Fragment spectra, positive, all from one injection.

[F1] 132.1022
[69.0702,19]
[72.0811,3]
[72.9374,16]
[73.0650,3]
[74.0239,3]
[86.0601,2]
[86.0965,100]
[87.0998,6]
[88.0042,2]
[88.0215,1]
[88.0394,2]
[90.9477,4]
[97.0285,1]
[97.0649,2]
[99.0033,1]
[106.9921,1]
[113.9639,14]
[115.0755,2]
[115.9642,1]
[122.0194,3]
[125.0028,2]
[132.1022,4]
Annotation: C6H14NO2+; most likely C6H13NO2 as [M+H]+. No structure assigned. Class: Carboxylic acids and derivatives. Estimated probability 0.98. Eluted at 0.8 min.
Fragment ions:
- m/z 132.1022 C6H14NO2+ (precursor)
- m/z 86.0965 C5H12N+ loss of CH2O2
- m/z 69.0702 C5H9+ loss of CH5NO2
Candidates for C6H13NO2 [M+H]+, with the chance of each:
- Leucine, CC(C)CC(N)C(=O)O: 0.23
- Isoleucine, CCC(C)C(N)C(=O)O: 0.12
- Norleucine, CCCCC(N)C(=O)O: 0.05
- other: 0.60

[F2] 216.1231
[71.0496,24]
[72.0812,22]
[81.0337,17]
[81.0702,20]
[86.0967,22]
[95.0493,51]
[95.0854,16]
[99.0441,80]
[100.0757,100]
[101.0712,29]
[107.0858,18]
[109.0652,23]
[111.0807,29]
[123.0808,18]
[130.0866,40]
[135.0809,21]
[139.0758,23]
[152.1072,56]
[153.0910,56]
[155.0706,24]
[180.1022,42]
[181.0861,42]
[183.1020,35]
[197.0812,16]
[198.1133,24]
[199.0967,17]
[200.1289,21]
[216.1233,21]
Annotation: The ion is C10H18NO4+. Estimated probability 1.00. Eluted at 1.1 min.
Fragment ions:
- m/z 216.1233 C10H18NO4+ (precursor)
- m/z 199.0967 C10H15O4+ loss of NH3
- m/z 198.1133 C10H16NO3+ loss of H2O
- m/z 181.0861 C10H13O3+ loss of H2O + NH3
- m/z 180.1022 C10H14NO2+ loss of 2 H2O
- m/z 155.0706 C8H11O3+ loss of C2H7NO
- m/z 153.0910 C9H13O2+ loss of CH5NO2
- m/z 152.1072 C9H14NO+ loss of CH2O2 + H2O
- m/z 139.0758 C8H11O2+ loss of C2H7NO2
- m/z 135.0809 C9H11O+ loss of CH7NO3
- m/z 130.0866 C6H12NO2+ loss of C4H6O2
- m/z 123.0808 C8H11O+ loss of C2H7NO3
- m/z 111.0807 C7H11O+
- m/z 109.0652 C7H9O+
- m/z 107.0858 C8H11+
- m/z 100.0757 C5H10NO+
- m/z 99.0441 C5H7O2+
- m/z 95.0854 C7H11+
- m/z 95.0493 C6H7O+
- m/z 86.0967 C5H12N+
- m/z 81.0702 C6H9+
- m/z 81.0337 C5H5O+
- m/z 72.0812 C4H10N+
- m/z 71.0496 C4H7O+

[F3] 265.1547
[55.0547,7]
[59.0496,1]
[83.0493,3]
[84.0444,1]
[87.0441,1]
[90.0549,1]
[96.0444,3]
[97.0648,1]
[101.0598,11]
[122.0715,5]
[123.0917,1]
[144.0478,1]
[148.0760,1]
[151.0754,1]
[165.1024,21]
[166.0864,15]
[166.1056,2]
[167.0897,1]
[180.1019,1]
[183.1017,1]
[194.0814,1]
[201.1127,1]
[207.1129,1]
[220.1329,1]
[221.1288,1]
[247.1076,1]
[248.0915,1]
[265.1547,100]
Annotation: The ion is C14H21N2O3+. Estimated probability 0.99. Eluted at 0.7 min.
Fragment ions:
- m/z 265.1547 C14H21N2O3+ (precursor)
- m/z 166.0864 C9H12NO2+ loss of C5H9NO
- m/z 165.1024 C9H13N2O+
- m/z 148.0760 C9H10NO+
- m/z 123.0917 C7H11N2+
- m/z 101.0598 C5H9O2+
- m/z 97.0648 C6H9O+
- m/z 96.0444 C5H6NO+
- m/z 83.0493 C5H7O+
- m/z 59.0496 C3H7O+
- m/z 55.0547 C4H7+

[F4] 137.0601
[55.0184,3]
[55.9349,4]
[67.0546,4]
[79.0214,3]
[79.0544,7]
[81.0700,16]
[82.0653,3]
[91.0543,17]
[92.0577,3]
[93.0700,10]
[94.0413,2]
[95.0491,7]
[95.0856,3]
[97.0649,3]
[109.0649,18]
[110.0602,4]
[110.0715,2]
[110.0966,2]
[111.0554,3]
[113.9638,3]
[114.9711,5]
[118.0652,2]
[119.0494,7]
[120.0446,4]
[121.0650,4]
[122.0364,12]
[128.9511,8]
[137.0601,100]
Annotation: The ion is C8H9O2+. Estimated probability 0.99. Eluted at 1.1 min.
Fragment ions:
- m/z 137.0601 C8H9O2+ (precursor)
- m/z 122.0364 C7H6O2+•
- m/z 119.0494 C8H7O+ loss of H2O
- m/z 109.0649 C7H9O+ loss of CO
- m/z 95.0491 C6H7O+ loss of C2H2O
- m/z 94.0413 C6H6O+•
- m/z 93.0700 C7H9+ loss of CO2
- m/z 91.0543 C7H7+ loss of CH2O2
- m/z 81.0700 C6H9+ loss of C2O2
- m/z 79.0544 C6H7+ loss of C2H2O2
- m/z 67.0546 C5H7+ loss of C3H2O2
- m/z 55.0184 C3H3O+ loss of C5H6O

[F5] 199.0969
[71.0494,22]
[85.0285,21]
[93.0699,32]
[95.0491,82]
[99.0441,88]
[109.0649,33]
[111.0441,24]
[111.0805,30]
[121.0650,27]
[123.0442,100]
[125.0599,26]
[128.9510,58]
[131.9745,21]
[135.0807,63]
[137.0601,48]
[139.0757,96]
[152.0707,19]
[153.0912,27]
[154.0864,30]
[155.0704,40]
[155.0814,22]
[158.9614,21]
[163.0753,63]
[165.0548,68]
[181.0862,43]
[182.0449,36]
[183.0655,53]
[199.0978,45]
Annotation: The ion is C10H15O4+. Estimated probability 0.99. Eluted at 0.9 min.
Fragment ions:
- m/z 199.0978 C10H15O4+ (precursor)
- m/z 183.0655 C9H11O4+ loss of CH4
- m/z 181.0862 C10H13O3+ loss of H2O
- m/z 165.0548 C9H9O3+ loss of CH6O
- m/z 163.0753 C10H11O2+ loss of 2 H2O
- m/z 155.0704 C8H11O3+ loss of C2H4O
- m/z 153.0912 C9H13O2+ loss of CH2O2
- m/z 139.0757 C8H11O2+ loss of C2H4O2
- m/z 137.0601 C8H9O2+ loss of C2H6O2
- m/z 135.0807 C9H11O+ loss of CH2O2 + H2O
- m/z 125.0599 C7H9O2+ loss of C3H6O2
- m/z 123.0442 C7H7O2+ loss of C3H8O2
- m/z 121.0650 C8H9O+ loss of C2H6O3
- m/z 111.0805 C7H11O+ loss of C3H4O3
- m/z 111.0441 C6H7O2+ loss of C4H8O2
- m/z 109.0649 C7H9O+ loss of C3H6O3
- m/z 99.0441 C5H7O2+
- m/z 95.0491 C6H7O+
- m/z 93.0699 C7H9+
- m/z 85.0285 C4H5O2+
- m/z 71.0494 C4H7O+

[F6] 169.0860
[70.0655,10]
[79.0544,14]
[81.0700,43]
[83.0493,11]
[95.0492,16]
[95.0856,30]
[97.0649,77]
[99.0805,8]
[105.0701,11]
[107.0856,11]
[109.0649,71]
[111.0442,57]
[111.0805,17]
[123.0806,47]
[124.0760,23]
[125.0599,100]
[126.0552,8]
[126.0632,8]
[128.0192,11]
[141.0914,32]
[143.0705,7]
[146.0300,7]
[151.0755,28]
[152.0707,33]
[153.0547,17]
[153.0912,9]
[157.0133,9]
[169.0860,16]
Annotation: The ion is best explained as C9H13O3+. Eluted at 0.9 min.
Fragment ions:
- m/z 169.0860 C9H13O3+ (precursor)
- m/z 153.0547 C8H9O3+ loss of CH4
- m/z 151.0755 C9H11O2+ loss of H2O
- m/z 143.0705 C7H11O3+ loss of C2H2
- m/z 141.0914 C8H13O2+ loss of CO
- m/z 125.0599 C7H9O2+ loss of C2H4O
- m/z 123.0806 C8H11O+ loss of CH2O2
- m/z 111.0805 C7H11O+ loss of C2H2O2
- m/z 111.0442 C6H7O2+ loss of C3H6O
- m/z 109.0649 C7H9O+ loss of C2H4O2
- m/z 107.0856 C8H11+ loss of CH2O3
- m/z 105.0701 C8H9+ loss of CH2O2 + H2O
- m/z 99.0805 C6H11O+ loss of C3H2O2
- m/z 97.0649 C6H9O+ loss of C3H4O2
- m/z 95.0856 C7H11+ loss of C2H2O3
- m/z 95.0492 C6H7O+ loss of C3H6O2
- m/z 83.0493 C5H7O+ loss of C4H6O2
- m/z 81.0700 C6H9+ loss of C3H4O3
- m/z 79.0544 C6H7+ loss of C3H6O3

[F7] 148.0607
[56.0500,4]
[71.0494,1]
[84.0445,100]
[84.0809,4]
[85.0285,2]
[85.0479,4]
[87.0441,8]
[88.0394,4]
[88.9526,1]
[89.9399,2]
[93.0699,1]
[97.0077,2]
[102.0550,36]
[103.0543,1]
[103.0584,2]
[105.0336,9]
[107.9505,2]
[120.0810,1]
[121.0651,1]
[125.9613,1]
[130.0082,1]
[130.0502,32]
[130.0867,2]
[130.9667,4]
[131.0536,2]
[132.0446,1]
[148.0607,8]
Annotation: [M+H]+ of glutamic acid (C5H9NO4); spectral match. NC(CCC(=O)O)C(=O)O. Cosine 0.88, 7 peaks. Eluted at 0.6 min.
Fragment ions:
- m/z 148.0607 C5H10NO4+ (precursor)
- m/z 130.0502 C5H8NO3+ loss of H2O
- m/z 102.0550 C4H8NO2+ loss of CH2O2
- m/z 85.0285 C4H5O2+ loss of CH5NO2
- m/z 84.0445 C4H6NO+ loss of CH2O2 + H2O
- m/z 56.0500 C3H6N+ loss of C2H4O4

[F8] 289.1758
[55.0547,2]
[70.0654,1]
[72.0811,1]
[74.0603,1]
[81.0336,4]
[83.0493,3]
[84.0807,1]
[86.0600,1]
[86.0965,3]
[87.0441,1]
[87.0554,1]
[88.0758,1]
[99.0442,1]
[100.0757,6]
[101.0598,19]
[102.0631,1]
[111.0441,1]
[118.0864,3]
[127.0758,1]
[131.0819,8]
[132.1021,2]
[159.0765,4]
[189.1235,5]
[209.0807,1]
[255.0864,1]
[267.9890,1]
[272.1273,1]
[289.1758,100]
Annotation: The ion is C13H25N2O5+. Estimated probability 0.93. Eluted at 0.8 min.
Fragment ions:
- m/z 289.1758 C13H25N2O5+ (precursor)
- m/z 189.1235 C8H17N2O3+
- m/z 159.0765 C6H11N2O3+
- m/z 132.1021 C6H14NO2+
- m/z 131.0819 C5H11N2O2+
- m/z 127.0758 C7H11O2+
- m/z 118.0864 C5H12NO2+
- m/z 111.0441 C6H7O2+
- m/z 101.0598 C5H9O2+
- m/z 100.0757 C5H10NO+
- m/z 99.0442 C5H7O2+
- m/z 88.0758 C4H10NO+
- m/z 87.0554 C3H7N2O+
- m/z 87.0441 C4H7O2+
- m/z 86.0965 C5H12N+
- m/z 86.0600 C4H8NO+
- m/z 84.0807 C5H10N+
- m/z 83.0493 C5H7O+
- m/z 81.0336 C5H5O+
- m/z 74.0603 C3H8NO+
- m/z 72.0811 C4H10N+
- m/z 70.0654 C4H8N+
- m/z 55.0547 C4H7+

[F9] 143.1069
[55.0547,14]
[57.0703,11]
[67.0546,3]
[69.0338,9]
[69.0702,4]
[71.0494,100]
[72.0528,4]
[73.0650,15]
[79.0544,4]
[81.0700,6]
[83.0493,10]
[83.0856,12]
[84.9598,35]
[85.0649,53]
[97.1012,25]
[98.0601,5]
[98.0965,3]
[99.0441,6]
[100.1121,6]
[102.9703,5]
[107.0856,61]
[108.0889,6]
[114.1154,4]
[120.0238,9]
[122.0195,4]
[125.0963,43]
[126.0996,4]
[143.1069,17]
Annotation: The ion is C8H15O2+. Estimated probability 1.00. Eluted at 1.1 min.
Fragment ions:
- m/z 143.1069 C8H15O2+ (precursor)
- m/z 125.0963 C8H13O+ loss of H2O
- m/z 107.0856 C8H11+ loss of 2 H2O
- m/z 99.0441 C5H7O2+ loss of C3H8
- m/z 97.1012 C7H13+ loss of CH2O2
- m/z 85.0649 C5H9O+ loss of C3H6O
- m/z 83.0856 C6H11+ loss of C2H4O2
- m/z 83.0493 C5H7O+ loss of C3H8O
- m/z 81.0700 C6H9+ loss of C2H6O2
- m/z 79.0544 C6H7+ loss of C2H8O2
- m/z 73.0650 C4H9O+ loss of C4H6O
- m/z 71.0494 C4H7O+ loss of C4H8O
- m/z 69.0338 C4H5O+ loss of C4H10O
- m/z 57.0703 C4H9+ loss of C4H6O2
- m/z 55.0547 C4H7+ loss of C4H8O2

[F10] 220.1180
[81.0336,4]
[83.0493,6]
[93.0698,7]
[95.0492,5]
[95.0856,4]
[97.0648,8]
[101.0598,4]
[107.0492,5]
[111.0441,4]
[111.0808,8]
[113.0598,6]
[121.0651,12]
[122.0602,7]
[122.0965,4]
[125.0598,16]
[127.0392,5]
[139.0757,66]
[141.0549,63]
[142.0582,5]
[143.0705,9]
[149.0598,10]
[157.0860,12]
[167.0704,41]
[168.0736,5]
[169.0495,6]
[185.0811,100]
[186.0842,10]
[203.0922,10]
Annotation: C9H18NO5+; most likely C9H14O5 as [M+NH4]+. No structure assigned. Estimated probability 0.96. Eluted at 0.8 min.
Fragment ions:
- m/z 203.0922 C9H15O5+ loss of NH3
- m/z 185.0811 C9H13O4+ loss of H2O + NH3
- m/z 167.0704 C9H11O3+ loss of 2 H2O + NH3
- m/z 157.0860 C8H13O3+ loss of CH5NO2
- m/z 149.0598 C9H9O2+ loss of H9NO3
- m/z 143.0705 C7H11O3+ loss of C2H7NO2
- m/z 141.0549 C7H9O3+ loss of C2H9NO2
- m/z 139.0757 C8H11O2+ loss of CH7NO3
- m/z 127.0392 C6H7O3+ loss of C3H11NO2
- m/z 125.0598 C7H9O2+ loss of C2H9NO3
- m/z 121.0651 C8H9O+ loss of CH9NO4
- m/z 113.0598 C6H9O2+
- m/z 111.0808 C7H11O+
- m/z 111.0441 C6H7O2+
- m/z 107.0492 C7H7O+
- m/z 101.0598 C5H9O2+
- m/z 97.0648 C6H9O+
- m/z 95.0856 C7H11+
- m/z 95.0492 C6H7O+
- m/z 93.0698 C7H9+
- m/z 83.0493 C5H7O+
- m/z 81.0336 C5H5O+

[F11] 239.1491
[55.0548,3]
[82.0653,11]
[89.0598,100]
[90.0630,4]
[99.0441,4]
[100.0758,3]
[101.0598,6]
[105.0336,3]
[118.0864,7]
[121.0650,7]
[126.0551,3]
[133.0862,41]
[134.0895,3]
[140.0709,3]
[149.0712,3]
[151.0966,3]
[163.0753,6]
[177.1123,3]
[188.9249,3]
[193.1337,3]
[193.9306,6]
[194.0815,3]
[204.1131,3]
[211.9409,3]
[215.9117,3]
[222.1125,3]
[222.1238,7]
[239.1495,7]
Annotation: The ion is C10H23O6+. Possibly formed in the source. Estimated probability 0.99. Eluted at 0.9 min.
Fragment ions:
- m/z 239.1495 C10H23O6+ (precursor)
- m/z 133.0862 C6H13O3+
- m/z 121.0650 C8H9O+
- m/z 101.0598 C5H9O2+
- m/z 89.0598 C4H9O2+

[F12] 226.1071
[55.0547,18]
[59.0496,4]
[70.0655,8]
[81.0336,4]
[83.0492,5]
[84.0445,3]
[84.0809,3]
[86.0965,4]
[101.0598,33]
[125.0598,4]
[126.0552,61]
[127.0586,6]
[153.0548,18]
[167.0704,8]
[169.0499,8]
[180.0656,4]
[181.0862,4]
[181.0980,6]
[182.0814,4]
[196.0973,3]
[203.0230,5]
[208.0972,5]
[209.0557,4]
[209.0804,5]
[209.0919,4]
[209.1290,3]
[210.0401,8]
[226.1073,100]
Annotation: C11H16NO4+; most likely C11H15NO4 as [M+H]+. No structure assigned. Estimated probability 0.86. Eluted at 0.9 min.
Fragment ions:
- m/z 226.1073 C11H16NO4+ (precursor)
- m/z 209.0804 C11H13O4+ loss of NH3
- m/z 208.0972 C11H14NO3+ loss of H2O
- m/z 196.0973 C10H14NO3+ loss of CH2O
- m/z 182.0814 C9H12NO3+ loss of C2H4O
- m/z 181.0862 C10H13O3+ loss of CH3NO
- m/z 180.0656 C9H10NO3+ loss of C2H6O
- m/z 169.0499 C8H9O4+ loss of C3H7N
- m/z 167.0704 C9H11O3+ loss of C2H5NO
- m/z 153.0548 C8H9O3+ loss of C3H7NO
- m/z 126.0552 C6H8NO2+
- m/z 125.0598 C7H9O2+
- m/z 101.0598 C5H9O2+
- m/z 86.0965 C5H12N+
- m/z 84.0809 C5H10N+
- m/z 84.0445 C4H6NO+
- m/z 83.0492 C5H7O+
- m/z 81.0336 C5H5O+
- m/z 70.0655 C4H8N+
- m/z 59.0496 C3H7O+
- m/z 55.0547 C4H7+
Candidates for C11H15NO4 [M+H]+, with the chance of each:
- 5-(3-hydroxy-2-methyl-4-oxo-1-pyridinyl)pentanoic acid, Cc1c(O)c(=O)ccn1CCCCC(=O)O: 0.25
- Cc1cc(O)cc(=O)n1CCCCC(=O)O (in silico): 0.04
- other: 0.71

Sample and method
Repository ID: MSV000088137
